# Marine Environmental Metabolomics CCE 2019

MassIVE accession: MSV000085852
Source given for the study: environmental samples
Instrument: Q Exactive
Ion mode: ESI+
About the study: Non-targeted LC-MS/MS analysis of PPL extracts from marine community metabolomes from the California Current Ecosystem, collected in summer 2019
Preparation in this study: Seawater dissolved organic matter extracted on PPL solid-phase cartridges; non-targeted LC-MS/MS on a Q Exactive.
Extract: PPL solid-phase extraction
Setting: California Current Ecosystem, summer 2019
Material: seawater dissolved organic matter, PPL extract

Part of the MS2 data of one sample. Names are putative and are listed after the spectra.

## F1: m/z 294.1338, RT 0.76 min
strong (>30%): 102.0554 [C4H8NO2+] 294.1347 [precursor]
medium (5-30%): 107.0493 [C7H7O+] 142.0863 [C7H12NO2+] 248.1283 [C14H18NO3+ loss of CH2O2] 262.1286 266.1393 [C14H20NO4+ loss of CO]
weak (<5%): 114.0919 [C6H12NO+] 128.0708 160.0979 [C7H14NO3+] 259.1346 276.0870
## F2: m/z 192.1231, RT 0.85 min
strong (>30%): 84.0450 [C4H6NO+] 98.0605 [C5H8NO+ loss of C3H10O3] 118.0865 [C5H12NO2+ loss of C3H6O2] 160.0968 [C7H14NO3+ loss of CH4O] 192.1230 [precursor]
medium (5-30%): 83.0498 [C5H7O+] 84.0814 [C5H10N+] 85.0291 [C4H5O2+] 86.0606 [C4H8NO+] 88.0763 [C4H10NO+] 100.0762 [C5H10NO+ loss of C3H8O3] 101.0840 102.0554 [C4H8NO2+ loss of C4H10O2] 112.0761 [C6H10NO+ loss of C2H8O3] 114.0916 [C6H12NO+ loss of C2H6O3] 116.0709 [C5H10NO2+ loss of C3H8O2] 128.0708 [C6H10NO2+ loss of C2H8O2] 142.0863 [C7H12NO2+ loss of CH6O2] 174.1126 [C8H16NO3+ loss of H2O]
weak (<5%): 82.0659 87.0446 [C4H7O2+] 97.0654 [C6H9O+ loss of C2H9NO3] 99.0444 [C5H7O2+ loss of C3H11NO2] 101.0602 110.0604 [C6H8NO+ loss of C2H10O3] 113.0601 [C6H9O2+ loss of C2H9NO2] 143.0704 146.0811
## F3: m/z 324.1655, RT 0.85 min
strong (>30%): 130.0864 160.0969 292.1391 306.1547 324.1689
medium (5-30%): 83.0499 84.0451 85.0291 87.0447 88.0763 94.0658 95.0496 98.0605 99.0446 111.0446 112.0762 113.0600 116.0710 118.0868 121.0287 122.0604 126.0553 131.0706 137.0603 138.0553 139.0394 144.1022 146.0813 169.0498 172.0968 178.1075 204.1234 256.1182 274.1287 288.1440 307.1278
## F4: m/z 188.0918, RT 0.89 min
strong (>30%): 84.0450 [C4H6NO+] 85.0290 [C4H5O2+] 111.0445 [C6H7O2+ loss of C2H7NO2] 126.0552 [C6H8NO2+ loss of C2H6O2] 128.0708 [C6H10NO2+ loss of C2H4O2]
medium (5-30%): 82.0659 [C5H8N+] 83.0498 [C5H7O+] 86.0606 [C4H8NO+] 96.0450 [C5H6NO+ loss of C3H8O3] 98.0606 [C5H8NO+ loss of C3H6O3] 110.0605 [C6H8NO+ loss of C2H6O3] 114.0555 [C5H8NO2+ loss of C3H6O2] 129.0549 [C6H9O3+ loss of C2H5NO] 146.0813 [C6H12NO3+ loss of C2H2O] 152.0706 [C8H10NO2+ loss of 2 H2O] 156.0655 [C7H10NO3+ loss of CH4O] 170.0813 [C8H12NO3+ loss of H2O] 188.0922 [precursor]
weak (<5%): 87.0446 97.0289 99.0447 [C5H7O2+ loss of C3H7NO2] 100.0763 [C5H10NO+ loss of C3H4O3] 142.0868
## F5: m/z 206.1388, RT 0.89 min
strong (>30%): 88.0763 [C4H10NO+] 98.0605 [C5H8NO+] 112.0760 [C6H10NO+ loss of C3H10O3] 113.0601 [C6H9O2+ loss of C3H11NO2] 116.0709 [C5H10NO2+ loss of C4H10O2] 142.0864 [C7H12NO2+ loss of C2H8O2] 156.0656 174.1125 [C8H16NO3+ loss of CH4O] 206.1389 [precursor]
medium (5-30%): 83.0497 [C5H7O+] 84.0450 [C4H6NO+] 84.0814 [C5H10N+] 85.0290 [C4H5O2+] 85.0654 [C5H9O+] 86.0606 [C4H8NO+] 97.0289 [C5H5O2+] 97.0652 [C6H9O+] 99.0445 [C5H7O2+] 100.0762 [C5H10NO+] 101.0602 [C5H9O2+] 102.0553 [C4H8NO2+] 114.0553 114.0917 [C6H12NO+ loss of C3H8O3] 118.0866 [C5H12NO2+ loss of C4H8O2] 126.0553 [C6H8NO2+ loss of C3H12O2] 132.1021 [C6H14NO2+ loss of C3H6O2] 156.1018 [C8H14NO2+ loss of CH6O2] 174.0770
weak (<5%): 81.0341 96.0451 [C5H6NO+] 111.0444 [C6H7O2+ loss of C3H13NO2] 124.0760 128.0711 [C6H10NO2+ loss of C3H10O2] 128.1074 130.0865 188.1079
## F6: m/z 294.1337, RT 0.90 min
strong (>30%): 102.0554 [C4H8NO2+] 294.1348 [precursor]
medium (5-30%): 107.0495 [C7H7O+] 111.0443 [C6H7O2+] 142.0863 [C7H12NO2+] 248.1286 [C14H18NO3+ loss of CH2O2] 262.1289 266.1386 [C14H20NO4+ loss of CO]
weak (<5%): 83.0497 [C5H7O+] 84.0451 [C4H6NO+] 85.0292 96.0450 100.0761 110.0605 [C6H8NO+] 114.0918 [C6H12NO+] 126.0553 [C6H8NO2+] 128.0709 [C6H10NO2+] 138.0552 [C7H8NO2+] 144.0660 160.0968 [C7H14NO3+] 168.0657 169.0498 244.1184 [C11H18NO5+ loss of C4H2] 258.1333
## F7: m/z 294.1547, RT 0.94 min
strong (>30%): 102.0554 [C4H8NO2+]
medium (5-30%): 83.0498 [C5H7O+] 107.0494 [C7H7O+] 111.0443 [C6H7O2+] 126.0554 [C6H8NO2+] 128.0709 [C6H10NO2+] 129.0549 [C6H9O3+] 134.0815 [C5H12NO3+] 138.0551 [C7H8NO2+] 142.0866 [C7H12NO2+] 144.0657 [C6H10NO3+] 244.1180 [C11H18NO5+ loss of CH6O2] 248.1281 262.1284 266.1391
weak (<5%): 84.0451 [C4H6NO+] 85.0290 [C4H5O2+] 86.0607 [C4H8NO+] 98.0607 110.0604 [C6H8NO+] 114.0918 124.0762 140.0706 [C7H10NO2+] 146.0816 [C6H12NO3+] 160.0972 [C7H14NO3+] 168.0659 200.0920 226.1083 277.1179
## F8: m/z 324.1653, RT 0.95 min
strong (>30%): 130.0864 [C6H12NO2+] 274.1295 [C12H20NO6+ loss of CH6O2] 292.1389
medium (5-30%): 83.0499 [C5H7O+] 84.0450 [C4H6NO+] 85.0290 [C4H5O2+] 87.0445 [C4H7O2+] 88.0762 [C4H10NO+] 94.0657 [C6H8N+] 95.0499 [C6H7O+] 98.0607 [C5H8NO+] 99.0446 [C5H7O2+] 110.0604 [C6H8NO+] 111.0444 [C6H7O2+] 112.0762 [C6H10NO+] 116.0709 [C5H10NO2+] 121.0288 [C7H5O2+] 124.0762 [C7H10NO+] 127.0393 [C6H7O3+] 128.0710 [C6H10NO2+] 131.0707 [C6H11O3+] 136.0758 [C8H10NO+] 137.0599 [C8H9O2+] 138.0554 [C7H8NO2+] 139.0392 [C7H7O3+] 146.0815 [C6H12NO3+] 160.0972 [C7H14NO3+] 169.0497 [C8H9O4+] 179.0701 [C10H11O3+] 190.1074 [C8H16NO4+] 224.0920 [C11H14NO4+] 242.1017 256.1182 [C12H18NO5+ loss of CH8O3] 306.0984 306.1545 307.1282
## F9: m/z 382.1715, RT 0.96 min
strong (>30%): 126.0553 [C6H8NO2+] 138.0551 [C7H8NO2+] 186.0763 [C8H12NO4+] 204.0868 [C8H14NO5+]
medium (5-30%): 83.0498 [C5H7O+] 84.0451 [C4H6NO+] 96.0450 [C5H6NO+] 97.0288 [C5H5O2+] 98.0606 [C5H8NO+] 111.0446 [C6H7O2+] 128.0710 [C6H10NO2+] 144.0658 [C6H10NO3+] 168.0656 [C8H10NO3+] 170.0814 [C8H12NO3+] 188.0925 [C8H14NO4+] 336.1123 346.0960 347.1193 364.1069 364.1507 365.1350
weak (<5%): 85.0289 [C4H5O2+] 99.0445 [C5H7O2+] 110.0606 127.0395 [C6H7O3+] 129.0549 [C6H9O3+] 132.1021 140.0709 150.0549 160.0970 [C7H14NO3+] 164.0710 [C9H10NO2+] 182.0814 190.1073 [C8H16NO4+] 314.1237 318.0992 365.0933
## F10: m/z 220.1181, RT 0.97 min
strong (>30%): 83.0498 [C5H7O+] 85.0290 [C4H5O2+] 111.0444 [C6H7O2+] 128.0708 [C6H10NO2+ loss of C3H8O3] 170.0813 [C8H12NO3+ loss of CH6O2] 188.0919 [C8H14NO4+ loss of CH4O]
medium (5-30%): 82.0658 [C5H8N+] 84.0450 [C4H6NO+] 86.0607 [C4H8NO+] 98.0605 [C5H8NO+] 99.0446 [C5H7O2+] 100.0762 [C5H10NO+] 110.0604 [C6H8NO+] 112.0762 [C6H10NO+] 113.0602 [C6H9O2+] 126.0552 [C6H8NO2+ loss of C3H10O3] 129.0548 [C6H9O3+ loss of C3H9NO2] 142.0863 [C7H12NO2+ loss of C2H6O3] 146.0813 [C6H12NO3+ loss of C3H6O2] 152.0707 [C8H10NO2+ loss of CH8O3] 188.1278 202.1075 [C9H16NO4+ loss of H2O]
weak (<5%): 85.0655 88.0764 98.0971 114.0553 [C5H8NO2+] 126.0917 156.1017
## F11: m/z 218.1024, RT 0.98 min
strong (>30%): 84.0450 [C4H6NO+] 85.0290 [C4H5O2+] 98.0606 [C5H8NO+] 126.0552 [C6H8NO2+ loss of C3H8O3] 138.0550 [C7H8NO2+ loss of C2H8O3] 140.0707 [C7H10NO2+ loss of C2H6O3]
medium (5-30%): 81.0343 [C5H5O+] 83.0499 [C5H7O+] 86.0607 [C4H8NO+] 87.0447 [C4H7O2+] 90.0556 [C3H8NO2+] 95.0496 [C6H7O+] 96.0451 [C5H6NO+] 97.0291 [C5H5O2+] 99.0446 [C5H7O2+] 108.0444 [C6H6NO+] 109.0287 [C6H5O2+] 110.0605 [C6H8NO+] 111.0445 [C6H7O2+] 112.0397 [C5H6NO2+] 112.0760 [C6H10NO+] 113.0600 [C6H9O2+] 114.0555 [C5H8NO2+] 128.0710 [C6H10NO2+ loss of C3H6O3] 129.0551 [C6H9O3+ loss of C3H7NO2] 141.0547 [C7H9O3+ loss of C2H7NO2] 144.0654 [C6H10NO3+ loss of C3H6O2] 150.0555 [C8H8NO2+ loss of CH8O3] 156.0661 [C7H10NO3+ loss of C2H6O2] 158.0814 [C7H12NO3+ loss of C2H4O2] 168.0657 [C8H10NO3+ loss of CH6O2] 174.0558 176.0917 [C7H14NO4+ loss of C2H2O] 182.0813 [C9H12NO3+ loss of 2 H2O] 186.0763 [C8H12NO4+ loss of CH4O] 200.0922 [C9H14NO4+ loss of H2O]
## F12: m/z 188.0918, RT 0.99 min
strong (>30%): 83.0498 [C5H7O+] 84.0450 [C4H6NO+] 85.0290 [C4H5O2+] 111.0444 [C6H7O2+ loss of C2H7NO2] 126.0552 [C6H8NO2+ loss of C2H6O2] 128.0708 [C6H10NO2+ loss of C2H4O2]
medium (5-30%): 82.0658 [C5H8N+] 86.0606 [C4H8NO+] 98.0605 [C5H8NO+ loss of C3H6O3] 110.0604 [C6H8NO+ loss of C2H6O3] 114.0553 [C5H8NO2+ loss of C3H6O2] 129.0548 [C6H9O3+ loss of C2H5NO] 146.0813 [C6H12NO3+ loss of C2H2O] 152.0706 [C8H10NO2+ loss of 2 H2O] 170.0812 [C8H12NO3+ loss of H2O] 188.0921 [precursor]
weak (<5%): 87.0446 100.0761 156.0655

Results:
F1 (294.1338): Ion formula C15H20NO5+; adduct and structure open.
F2 (192.1231): Ion formula C8H18NO4+; adduct and structure open. Likely class: Organooxygen compounds.
F3 (324.1655): Unknown.
F4 (188.0918): Ion formula C8H14NO4+; adduct and structure open. Likely class: Organooxygen compounds. (p = 1.00)
F5 (206.1388): Ion formula C9H20NO4+; adduct and structure open. (p = 0.94)
F6 (294.1337): Ion formula C15H20NO5+; adduct and structure open. (p = 1.00)
F7 (294.1547): Ion formula probably C12H24NO7+.
F8 (324.1653): Ion C13H26NO8+, likely [M+H]+ of C13H25NO8; structure open. Likely class: Organooxygen compounds. (p = 0.97)
F9 (382.1715): Ion C15H28NO10+, likely [M+H]+ of C15H27NO10; structure open. Likely class: Organooxygen compounds. (p = 0.96)
F10 (220.1181): Ion C9H18NO5+, likely [M+H]+ of C9H17NO5; structure open. Likely class: Organooxygen compounds.
F11 (218.1024): Ion formula C9H16NO5+; adduct and structure open. (p = 1.00)
F12 (188.0918): Ion formula C8H14NO4+; adduct and structure open. Likely class: Organooxygen compounds. May be an in-source fragment. (p = 1.00)
